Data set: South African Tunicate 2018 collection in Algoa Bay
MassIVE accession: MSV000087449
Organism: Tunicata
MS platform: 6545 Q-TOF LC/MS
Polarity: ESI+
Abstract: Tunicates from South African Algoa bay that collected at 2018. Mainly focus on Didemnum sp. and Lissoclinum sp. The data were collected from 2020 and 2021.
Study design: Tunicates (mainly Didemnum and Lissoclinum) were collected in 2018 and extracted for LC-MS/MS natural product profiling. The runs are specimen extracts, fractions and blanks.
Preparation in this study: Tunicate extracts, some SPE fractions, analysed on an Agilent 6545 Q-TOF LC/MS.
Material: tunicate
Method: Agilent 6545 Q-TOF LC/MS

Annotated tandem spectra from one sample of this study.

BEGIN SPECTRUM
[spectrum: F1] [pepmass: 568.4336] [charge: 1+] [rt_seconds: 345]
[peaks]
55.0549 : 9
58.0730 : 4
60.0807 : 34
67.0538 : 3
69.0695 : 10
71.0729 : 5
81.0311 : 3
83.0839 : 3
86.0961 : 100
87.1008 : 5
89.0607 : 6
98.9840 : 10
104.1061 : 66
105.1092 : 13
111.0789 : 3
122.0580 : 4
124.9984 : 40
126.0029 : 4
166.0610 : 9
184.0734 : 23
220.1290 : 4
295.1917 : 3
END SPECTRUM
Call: The ion is C29H63NO7P+. Likely class: Glycerophospholipids.
Peak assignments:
166.0610: C5H13NO3P+
124.9984: C2H6O4P+
104.1061: C5H14NO+
98.9840: H4O4P+
86.0961: C5H12N+
69.0695: C5H9+
60.0807: C3H10N+
55.0549: C4H7+

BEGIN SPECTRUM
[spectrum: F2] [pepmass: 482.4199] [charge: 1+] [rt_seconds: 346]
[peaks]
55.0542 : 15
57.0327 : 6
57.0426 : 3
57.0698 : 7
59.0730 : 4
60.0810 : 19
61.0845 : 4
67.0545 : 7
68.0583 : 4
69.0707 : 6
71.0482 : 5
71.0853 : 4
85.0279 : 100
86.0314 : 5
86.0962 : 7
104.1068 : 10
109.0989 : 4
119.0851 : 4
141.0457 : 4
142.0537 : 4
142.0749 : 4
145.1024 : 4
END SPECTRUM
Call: The ion is C29H56NO4+. Likely class: Fatty Acyls.
Peak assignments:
104.1068: C5H14NO+
86.0962: C5H12N+
85.0279: C4H5O2+
71.0853: C5H11+
71.0482: C4H7O+
67.0545: C5H7+
60.0810: C3H10N+
57.0698: C4H9+
57.0327: C3H5O+
55.0542: C4H7+

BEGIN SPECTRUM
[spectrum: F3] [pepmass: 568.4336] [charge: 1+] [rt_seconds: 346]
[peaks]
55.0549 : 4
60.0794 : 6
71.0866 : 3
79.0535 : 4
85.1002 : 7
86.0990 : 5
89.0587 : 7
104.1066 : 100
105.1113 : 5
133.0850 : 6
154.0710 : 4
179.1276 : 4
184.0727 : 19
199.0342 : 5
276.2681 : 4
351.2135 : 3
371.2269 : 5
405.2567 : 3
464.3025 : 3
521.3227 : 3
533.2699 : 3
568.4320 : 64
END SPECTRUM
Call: The ion is C29H63NO7P+. Likely class: Glycerophospholipids.
Structure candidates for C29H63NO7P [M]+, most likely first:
0.20 CCCCCCCCCCCCCCCCCCOCC(OC)C(COP(=O)(O)OCC[N+](C)(C)C)OC
0.80 other
Peak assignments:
568.4320: C29H63NO7P+ (precursor)
276.2681: C19H34N+
179.1276: C8H19O4+
104.1066: C5H14NO+
85.1002: C6H13+

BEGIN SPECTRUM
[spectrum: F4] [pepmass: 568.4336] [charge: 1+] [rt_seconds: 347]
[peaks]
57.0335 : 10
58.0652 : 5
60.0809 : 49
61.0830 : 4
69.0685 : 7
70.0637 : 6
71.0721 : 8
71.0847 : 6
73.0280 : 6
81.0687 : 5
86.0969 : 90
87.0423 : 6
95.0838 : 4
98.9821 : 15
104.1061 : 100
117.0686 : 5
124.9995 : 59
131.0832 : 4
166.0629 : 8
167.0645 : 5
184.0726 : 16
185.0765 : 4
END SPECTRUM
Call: The ion is C29H63NO7P+. Likely class: Glycerophospholipids.
Peak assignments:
166.0629: C5H13NO3P+
124.9995: C2H6O4P+
117.0686: C9H9+
104.1061: C5H14NO+
86.0969: C5H12N+
81.0687: C6H9+
73.0280: C3H5O2+
71.0847: C5H11+
60.0809: C3H10N+
58.0652: C3H8N+
57.0335: C3H5O+

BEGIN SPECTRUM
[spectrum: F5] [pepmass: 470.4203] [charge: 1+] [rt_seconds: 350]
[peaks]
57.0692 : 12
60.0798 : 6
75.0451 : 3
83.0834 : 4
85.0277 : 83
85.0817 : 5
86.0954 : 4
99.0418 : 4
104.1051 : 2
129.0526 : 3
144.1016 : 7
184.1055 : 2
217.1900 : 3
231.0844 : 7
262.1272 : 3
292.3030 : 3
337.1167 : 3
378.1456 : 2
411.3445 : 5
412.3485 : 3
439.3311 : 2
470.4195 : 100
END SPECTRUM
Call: Fragments are those of a acylcarnitine. Mass fits CAR 21:0, C28H55NO4, as [M+H]+.
Peak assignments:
470.4195: C28H56NO4+ (precursor)
411.3445: C25H47O4+ (C3H9N lost)
144.1016: C7H14NO2+
86.0954: C5H12N+
85.0277: C4H5O2+
60.0798: C3H10N+
57.0692: C4H9+

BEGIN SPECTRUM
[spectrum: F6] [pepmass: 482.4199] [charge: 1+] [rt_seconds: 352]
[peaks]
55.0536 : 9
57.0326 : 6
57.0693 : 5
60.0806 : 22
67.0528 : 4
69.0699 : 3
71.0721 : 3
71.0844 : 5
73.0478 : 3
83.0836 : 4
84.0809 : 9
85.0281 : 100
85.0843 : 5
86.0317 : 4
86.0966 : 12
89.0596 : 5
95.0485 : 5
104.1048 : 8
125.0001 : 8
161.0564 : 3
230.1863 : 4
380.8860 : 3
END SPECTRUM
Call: The ion is C29H56NO4+. Likely class: Fatty Acyls.
Peak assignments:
95.0485: C6H7O+
86.0966: C5H12N+
85.0281: C4H5O2+
84.0809: C5H10N+
71.0844: C5H11+
60.0806: C3H10N+
57.0693: C4H9+
57.0326: C3H5O+
55.0536: C4H7+

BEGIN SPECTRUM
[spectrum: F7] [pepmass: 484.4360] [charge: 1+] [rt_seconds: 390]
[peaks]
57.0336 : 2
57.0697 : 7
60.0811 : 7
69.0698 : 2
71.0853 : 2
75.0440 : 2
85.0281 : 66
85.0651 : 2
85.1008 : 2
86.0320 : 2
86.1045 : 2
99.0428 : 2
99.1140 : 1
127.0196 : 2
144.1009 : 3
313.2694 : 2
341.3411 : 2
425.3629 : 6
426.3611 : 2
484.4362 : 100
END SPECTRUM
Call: Fragments are those of a acylcarnitine. Mass fits CAR 22:0, C29H57NO4, as [M+H]+.
Peak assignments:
484.4362: C29H58NO4+ (precursor)
425.3629: C26H49O4+ (C3H9N lost)
144.1009: C7H14NO2+
85.0281: C4H5O2+
60.0811: C3H10N+
57.0697: C4H9+

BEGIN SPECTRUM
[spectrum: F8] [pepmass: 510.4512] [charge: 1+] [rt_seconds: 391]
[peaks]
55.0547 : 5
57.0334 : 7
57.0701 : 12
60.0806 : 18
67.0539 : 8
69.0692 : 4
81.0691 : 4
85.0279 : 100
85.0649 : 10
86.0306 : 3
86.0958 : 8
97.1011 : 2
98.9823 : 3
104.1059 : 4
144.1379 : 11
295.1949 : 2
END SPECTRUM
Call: The ion is C31H60NO4+.
Peak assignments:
144.1379: C8H18NO+
104.1059: C5H14NO+
86.0958: C5H12N+
85.0649: C5H9O+
85.0279: C4H5O2+
69.0692: C5H9+
67.0539: C5H7+
60.0806: C3H10N+
57.0701: C4H9+
57.0334: C3H5O+
55.0547: C4H7+

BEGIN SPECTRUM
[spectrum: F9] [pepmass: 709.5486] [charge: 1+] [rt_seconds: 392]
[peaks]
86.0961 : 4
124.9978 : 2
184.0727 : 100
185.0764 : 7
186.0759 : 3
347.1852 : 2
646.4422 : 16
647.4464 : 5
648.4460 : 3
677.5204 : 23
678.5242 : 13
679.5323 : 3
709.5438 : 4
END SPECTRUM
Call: Lipid PC 29:0 (C37H74NO8P, [M+NH4]+); chains and positions are not fixed.
Peak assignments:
709.5438: C37H78N2O8P+ (precursor)
677.5204: C36H74N2O7P+ (CH4O lost)

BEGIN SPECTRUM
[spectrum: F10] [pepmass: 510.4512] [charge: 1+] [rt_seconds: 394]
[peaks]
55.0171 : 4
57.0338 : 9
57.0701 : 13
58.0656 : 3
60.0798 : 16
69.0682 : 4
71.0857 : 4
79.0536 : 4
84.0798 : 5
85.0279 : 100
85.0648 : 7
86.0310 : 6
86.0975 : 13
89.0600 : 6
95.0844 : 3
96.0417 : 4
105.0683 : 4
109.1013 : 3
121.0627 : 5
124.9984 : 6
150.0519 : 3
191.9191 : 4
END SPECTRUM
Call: The ion is C31H60NO4+. Likely class: Fatty Acyls.
Peak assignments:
85.0648: C5H9O+
85.0279: C4H5O2+
84.0798: C5H10N+
71.0857: C5H11+
60.0798: C3H10N+
57.0701: C4H9+
57.0338: C3H5O+
55.0171: C3H3O+

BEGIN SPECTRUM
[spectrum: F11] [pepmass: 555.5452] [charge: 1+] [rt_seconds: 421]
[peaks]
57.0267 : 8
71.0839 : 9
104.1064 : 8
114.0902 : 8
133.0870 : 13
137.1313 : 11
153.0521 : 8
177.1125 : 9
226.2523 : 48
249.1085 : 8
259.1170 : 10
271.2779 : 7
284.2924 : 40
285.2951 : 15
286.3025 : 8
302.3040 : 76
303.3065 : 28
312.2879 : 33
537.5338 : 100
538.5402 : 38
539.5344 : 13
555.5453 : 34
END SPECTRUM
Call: Likely formula C34H70N2O3 ([M+H]+, ion C34H71N2O3+).
Peak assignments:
555.5453: C34H71N2O3+ (precursor)
537.5338: C34H69N2O2+ (H2O lost)
312.2879: C19H38NO2+
302.3040: C18H40NO2+
284.2924: C18H38NO+
226.2523: C15H32N+
137.1313: C10H17+
114.0902: C6H12NO+
104.1064: C5H14NO+

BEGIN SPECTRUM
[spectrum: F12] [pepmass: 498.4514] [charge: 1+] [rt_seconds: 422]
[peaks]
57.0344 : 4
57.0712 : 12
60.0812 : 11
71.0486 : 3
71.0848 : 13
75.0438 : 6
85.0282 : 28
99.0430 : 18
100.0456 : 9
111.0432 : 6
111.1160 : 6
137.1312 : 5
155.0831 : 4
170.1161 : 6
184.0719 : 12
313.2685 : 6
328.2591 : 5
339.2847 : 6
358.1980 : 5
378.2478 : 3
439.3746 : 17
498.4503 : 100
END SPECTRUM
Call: CAR 23:0, C30H59NO4, [M+H]+; acylcarnitine by its class-specific fragments.
Peak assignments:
498.4503: C30H60NO4+ (precursor)
439.3746: C27H51O4+ (C3H9N lost)
170.1161: C9H16NO2+
137.1312: C10H17+
111.1160: C8H15+
111.0432: C6H7O2+
99.0430: C5H7O2+
85.0282: C4H5O2+
75.0438: C3H7O2+
71.0848: C5H11+
71.0486: C4H7O+
60.0812: C3H10N+

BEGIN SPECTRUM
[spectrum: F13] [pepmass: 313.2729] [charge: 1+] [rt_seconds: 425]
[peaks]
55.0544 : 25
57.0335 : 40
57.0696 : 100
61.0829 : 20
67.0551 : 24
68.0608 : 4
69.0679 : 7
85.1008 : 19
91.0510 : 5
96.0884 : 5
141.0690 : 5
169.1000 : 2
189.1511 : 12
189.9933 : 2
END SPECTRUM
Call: The ion is C19H37O3+.
Structure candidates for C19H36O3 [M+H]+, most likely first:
0.09 Glycidyl Palmitate, CCCCCCCCCCCCCCCC(=O)OCC1CO1
0.91 other
Peak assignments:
85.1008: C6H13+
57.0696: C4H9+
57.0335: C3H5O+
55.0544: C4H7+

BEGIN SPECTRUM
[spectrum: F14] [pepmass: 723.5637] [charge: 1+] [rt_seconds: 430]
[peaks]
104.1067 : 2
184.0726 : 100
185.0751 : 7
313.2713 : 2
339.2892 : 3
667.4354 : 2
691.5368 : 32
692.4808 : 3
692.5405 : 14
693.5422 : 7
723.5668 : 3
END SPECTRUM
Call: The ion is C38H80N2O8P+. Likely class: Glycerophospholipids.
Peak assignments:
723.5668: C38H80N2O8P+ (precursor)
691.5368: C37H76N2O7P+ (CH4O lost)

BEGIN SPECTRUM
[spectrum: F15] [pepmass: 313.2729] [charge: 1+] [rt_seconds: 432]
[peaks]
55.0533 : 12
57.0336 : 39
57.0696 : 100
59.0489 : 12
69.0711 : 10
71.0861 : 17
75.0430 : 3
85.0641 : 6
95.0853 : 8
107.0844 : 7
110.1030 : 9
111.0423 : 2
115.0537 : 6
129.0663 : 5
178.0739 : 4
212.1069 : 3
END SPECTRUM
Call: The ion is C19H37O3+.
Peak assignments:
107.0844: C8H11+
95.0853: C7H11+
85.0641: C5H9O+
71.0861: C5H11+
59.0489: C3H7O+
57.0696: C4H9+
57.0336: C3H5O+
55.0533: C4H7+

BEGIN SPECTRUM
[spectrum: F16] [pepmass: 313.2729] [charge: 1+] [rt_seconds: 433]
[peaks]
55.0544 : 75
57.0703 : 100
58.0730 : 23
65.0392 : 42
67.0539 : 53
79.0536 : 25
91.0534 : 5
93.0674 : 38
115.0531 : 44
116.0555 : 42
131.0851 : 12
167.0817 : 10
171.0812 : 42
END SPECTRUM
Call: The ion is C19H37O3+.
Peak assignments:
131.0851: C10H11+
91.0534: C7H7+
79.0536: C6H7+
67.0539: C5H7+
65.0392: C5H5+
57.0703: C4H9+
55.0544: C4H7+

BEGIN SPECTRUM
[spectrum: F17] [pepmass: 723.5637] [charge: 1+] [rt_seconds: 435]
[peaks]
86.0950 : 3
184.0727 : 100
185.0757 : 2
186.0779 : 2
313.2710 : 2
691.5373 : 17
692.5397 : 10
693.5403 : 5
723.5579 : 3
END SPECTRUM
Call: The ion is C38H80N2O8P+.
Peak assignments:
723.5579: C38H80N2O8P+ (precursor)
691.5373: C37H76N2O7P+ (CH4O lost)

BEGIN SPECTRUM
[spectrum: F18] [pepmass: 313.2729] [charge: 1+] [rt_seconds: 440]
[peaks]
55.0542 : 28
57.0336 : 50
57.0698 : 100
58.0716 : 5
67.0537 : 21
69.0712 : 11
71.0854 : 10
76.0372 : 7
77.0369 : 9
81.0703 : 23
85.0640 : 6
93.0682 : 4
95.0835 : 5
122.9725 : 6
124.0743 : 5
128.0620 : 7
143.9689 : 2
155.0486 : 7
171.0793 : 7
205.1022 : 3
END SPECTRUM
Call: The ion is C19H37O3+.
Structure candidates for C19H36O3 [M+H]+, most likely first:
0.09 Glycidyl Palmitate, CCCCCCCCCCCCCCCC(=O)OCC1CO1
0.91 other
Peak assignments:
85.0640: C5H9O+
81.0703: C6H9+
71.0854: C5H11+
67.0537: C5H7+
57.0698: C4H9+
57.0336: C3H5O+
55.0542: C4H7+

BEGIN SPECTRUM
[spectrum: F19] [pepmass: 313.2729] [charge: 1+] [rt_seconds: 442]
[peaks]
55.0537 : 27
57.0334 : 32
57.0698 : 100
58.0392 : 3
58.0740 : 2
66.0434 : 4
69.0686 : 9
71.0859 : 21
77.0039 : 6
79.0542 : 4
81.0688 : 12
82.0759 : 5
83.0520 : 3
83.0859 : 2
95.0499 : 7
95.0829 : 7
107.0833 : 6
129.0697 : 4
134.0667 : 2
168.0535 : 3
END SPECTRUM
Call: The ion is C19H37O3+.
Peak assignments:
81.0688: C6H9+
79.0542: C6H7+
71.0859: C5H11+
69.0686: C5H9+
57.0698: C4H9+
57.0334: C3H5O+
55.0537: C4H7+

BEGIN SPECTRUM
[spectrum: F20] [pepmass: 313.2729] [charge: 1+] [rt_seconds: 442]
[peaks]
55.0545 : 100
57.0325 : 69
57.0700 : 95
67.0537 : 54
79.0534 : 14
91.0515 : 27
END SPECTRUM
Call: The ion is C19H37O3+.
Structure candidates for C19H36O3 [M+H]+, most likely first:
0.09 Glycidyl Palmitate, CCCCCCCCCCCCCCCC(=O)OCC1CO1
0.91 other
Peak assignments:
79.0534: C6H7+
67.0537: C5H7+
57.0700: C4H9+
57.0325: C3H5O+
55.0545: C4H7+

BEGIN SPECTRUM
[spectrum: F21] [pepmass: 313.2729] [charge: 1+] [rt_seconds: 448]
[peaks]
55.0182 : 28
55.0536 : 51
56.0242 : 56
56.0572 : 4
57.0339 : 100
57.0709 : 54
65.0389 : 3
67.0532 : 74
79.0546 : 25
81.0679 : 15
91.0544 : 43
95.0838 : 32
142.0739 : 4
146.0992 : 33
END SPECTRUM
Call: The ion is C19H37O3+.
Structure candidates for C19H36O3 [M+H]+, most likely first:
0.09 Glycidyl Palmitate, CCCCCCCCCCCCCCCC(=O)OCC1CO1
0.91 other
Peak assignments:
91.0544: C7H7+
79.0546: C6H7+
67.0532: C5H7+
57.0339: C3H5O+
55.0536: C4H7+
55.0182: C3H3O+

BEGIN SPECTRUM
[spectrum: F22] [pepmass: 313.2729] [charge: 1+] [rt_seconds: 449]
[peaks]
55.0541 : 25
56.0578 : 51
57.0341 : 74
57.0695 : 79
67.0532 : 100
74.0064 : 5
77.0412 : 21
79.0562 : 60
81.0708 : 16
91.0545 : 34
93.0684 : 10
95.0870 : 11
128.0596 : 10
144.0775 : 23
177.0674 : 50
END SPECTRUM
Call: The ion is C19H37O3+.
Structure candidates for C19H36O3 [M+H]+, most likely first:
0.09 Glycidyl Palmitate, CCCCCCCCCCCCCCCC(=O)OCC1CO1
0.91 other
Peak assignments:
91.0545: C7H7+
67.0532: C5H7+
57.0695: C4H9+
57.0341: C3H5O+
55.0541: C4H7+

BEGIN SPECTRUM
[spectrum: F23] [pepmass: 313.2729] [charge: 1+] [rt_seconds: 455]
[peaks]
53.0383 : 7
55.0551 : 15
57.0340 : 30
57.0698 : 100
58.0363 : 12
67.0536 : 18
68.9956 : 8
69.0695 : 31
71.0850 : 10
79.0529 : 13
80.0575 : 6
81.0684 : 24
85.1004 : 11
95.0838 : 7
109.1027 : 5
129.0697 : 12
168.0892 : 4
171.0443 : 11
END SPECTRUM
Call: The ion is C19H37O3+.
Structure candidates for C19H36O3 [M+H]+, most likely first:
0.09 Glycidyl Palmitate, CCCCCCCCCCCCCCCC(=O)OCC1CO1
0.91 other
Peak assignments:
85.1004: C6H13+
79.0529: C6H7+
71.0850: C5H11+
69.0695: C5H9+
67.0536: C5H7+
57.0698: C4H9+
57.0340: C3H5O+
53.0383: C4H5+

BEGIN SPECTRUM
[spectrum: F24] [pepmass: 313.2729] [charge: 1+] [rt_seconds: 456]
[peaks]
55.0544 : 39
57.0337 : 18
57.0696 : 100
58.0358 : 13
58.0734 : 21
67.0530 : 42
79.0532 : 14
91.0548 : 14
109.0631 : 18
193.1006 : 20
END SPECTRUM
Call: The ion is C19H37O3+.
Structure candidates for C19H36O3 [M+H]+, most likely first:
0.09 Glycidyl Palmitate, CCCCCCCCCCCCCCCC(=O)OCC1CO1
0.91 other
Peak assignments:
79.0532: C6H7+
67.0530: C5H7+
57.0696: C4H9+
57.0337: C3H5O+
55.0544: C4H7+

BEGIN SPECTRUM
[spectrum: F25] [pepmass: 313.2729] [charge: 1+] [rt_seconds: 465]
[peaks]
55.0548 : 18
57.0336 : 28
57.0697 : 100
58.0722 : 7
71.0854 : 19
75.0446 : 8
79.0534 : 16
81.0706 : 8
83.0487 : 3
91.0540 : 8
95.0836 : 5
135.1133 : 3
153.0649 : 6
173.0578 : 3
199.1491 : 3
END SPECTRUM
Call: The ion is C19H37O3+.
Peak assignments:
91.0540: C7H7+
79.0534: C6H7+
75.0446: C3H7O2+
71.0854: C5H11+
57.0697: C4H9+
57.0336: C3H5O+
55.0548: C4H7+
